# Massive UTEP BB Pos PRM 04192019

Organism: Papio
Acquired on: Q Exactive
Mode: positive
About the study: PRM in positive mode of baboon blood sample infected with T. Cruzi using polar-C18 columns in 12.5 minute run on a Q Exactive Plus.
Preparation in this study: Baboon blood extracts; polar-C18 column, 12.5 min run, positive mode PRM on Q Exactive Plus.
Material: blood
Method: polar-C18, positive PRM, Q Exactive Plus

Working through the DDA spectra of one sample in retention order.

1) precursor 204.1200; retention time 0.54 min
(60.0451 9)[C2H6NO+ (C7H12O3 lost)]  (60.0815 13)[C3H10N+ (C6H8O4 lost)]  (85.0289 100)[C4H5O2+ (C5H13NO2 lost)]  (86.0969 2)  (88.0398 3)  (98.0968 6)[C6H12N+ (C3H6O4 lost)]  (140.1069 2)  (144.1018 6)[C7H14NO2+ (C2H4O2 lost)]  (145.0495 11)[C6H9O4+ (C3H9N lost)]  (158.0798 3)  (158.1175 17)[C8H16NO2+ (CH2O2 lost)]  (204.1228 36)[precursor]
Call: The ion is C9H18NO4+. (p = 0.92)

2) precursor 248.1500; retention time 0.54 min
(55.0186 2)  (69.0341 3)  (69.0705 4)  (84.0812 5)[C5H10N+ (C6H12O5 lost)]  (85.0288 5)[C4H5O2+ (C7H17NO3 lost)]  (86.0969 20)[C5H12N+ (C6H10O5 lost)]  (97.0289 3)  (98.0968 17)[C6H12N+ (C5H10O5 lost)]  (99.0445 2)  (127.0390 2)  (128.1071 4)  (130.0863 3)  (176.0657 6)  (193.9871 3)  (202.1072 4)[C9H16NO4+ (C2H6O lost)]  (230.1385 100)[C11H20NO4+ (H2O lost)]  (248.1490 8)[precursor]
Call: Ion C11H22NO5+, likely [M+H]+ of C11H21NO5; structure open. (p = 0.98).
Ranked candidates for C11H21NO5 [M+H]+: OCC1OC(O)(CN2CCCCC2)C(O)C1O, p=0.12; 2-(hydroxymethyl)-6-piperidin-1-yloxane-3,4,5-triol, OCC1OC(N2CCCCC2)C(O)C(O)C1O, p=0.05; not listed, p=0.83

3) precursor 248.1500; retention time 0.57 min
(69.0340 3)  (69.0704 3)  (72.0815 3)  (72.9377 3)  (84.0812 12)[C5H10N+ (C6H12O5 lost)]  (85.0288 6)[C4H5O2+ (C7H17NO3 lost)]  (86.0969 24)[C5H12N+ (C6H10O5 lost)]  (90.9482 3)  (97.0290 3)  (98.0968 19)[C6H12N+ (C5H10O5 lost)]  (127.0386 3)  (128.1071 5)[C7H14NO+ (C4H8O4 lost)]  (130.0863 10)[C6H12NO2+ (C5H10O3 lost)]  (176.0658 8)  (193.9876 6)  (202.1074 15)[C9H16NO4+ (C2H6O lost)]  (230.1385 100)[C11H20NO4+ (H2O lost)]  (248.1488 8)[precursor]
Call: Ion C11H22NO5+, likely [M+H]+ of C11H21NO5; structure open. (p = 0.96).
Ranked candidates for C11H21NO5 [M+H]+: OCC1OC(O)(CN2CCCCC2)C(O)C1O, p=0.12; 2-(hydroxymethyl)-6-piperidin-1-yloxane-3,4,5-triol, OCC1OC(N2CCCCC2)C(O)C(O)C1O, p=0.05; not listed, p=0.83

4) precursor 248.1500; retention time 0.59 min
(69.0342 4)[C4H5O+ (C7H17NO4 lost)]  (69.0706 5)[C5H9+ (C6H13NO5 lost)]  (72.0813 9)[C4H10N+ (C7H12O5 lost)]  (73.0846 5)  (84.0448 8)[C4H6NO+ (C7H16O4 lost)]  (84.0812 8)[C5H10N+ (C6H12O5 lost)]  (85.0288 7)[C4H5O2+ (C7H17NO3 lost)]  (86.0968 23)[C5H12N+ (C6H10O5 lost)]  (90.9480 5)  (98.0967 19)[C6H12N+ (C5H10O5 lost)]  (118.0863 5)[C5H12NO2+ (C6H10O3 lost)]  (130.0866 6)[C6H12NO2+ (C5H10O3 lost)]  (176.0656 6)  (193.9870 6)  (202.1077 9)[C9H16NO4+ (C2H6O lost)]  (203.0488 4)  (230.1385 100)[C11H20NO4+ (H2O lost)]  (248.1487 7)[precursor]
Call: Ion C11H22NO5+, likely [M+H]+ of C11H21NO5; structure open. (p = 0.95).
Ranked candidates for C11H21NO5 [M+H]+: OCC1OC(O)(CN2CCCCC2)C(O)C1O, p=0.12; 2-(hydroxymethyl)-6-piperidin-1-yloxane-3,4,5-triol, OCC1OC(N2CCCCC2)C(O)C(O)C1O, p=0.05; not listed, p=0.83

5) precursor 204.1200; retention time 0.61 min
(56.0502 4)  (60.0451 12)[C2H6NO+ (C7H12O3 lost)]  (60.0814 5)[C3H10N+ (C6H8O4 lost)]  (69.0705 14)[C5H9+ (C4H9NO4 lost)]  (74.0606 2)  (85.0288 38)[C4H5O2+ (C5H13NO2 lost)]  (86.0968 3)  (88.0397 10)[C3H6NO2+ (C6H12O2 lost)]  (90.0554 17)[C3H8NO2+ (C6H10O2 lost)]  (98.0968 25)[C6H12N+ (C3H6O4 lost)]  (102.0553 7)[C4H8NO2+ (C5H10O2 lost)]  (112.1121 3)  (140.1066 3)  (144.1020 6)[C7H14NO2+ (C2H4O2 lost)]  (145.0493 4)  (158.1174 100)[C8H16NO2+ (CH2O2 lost)]  (204.1229 22)[precursor]
Call: The ion is C9H18NO4+. Likely class: Carboxylic acids and derivatives. (p = 0.92)
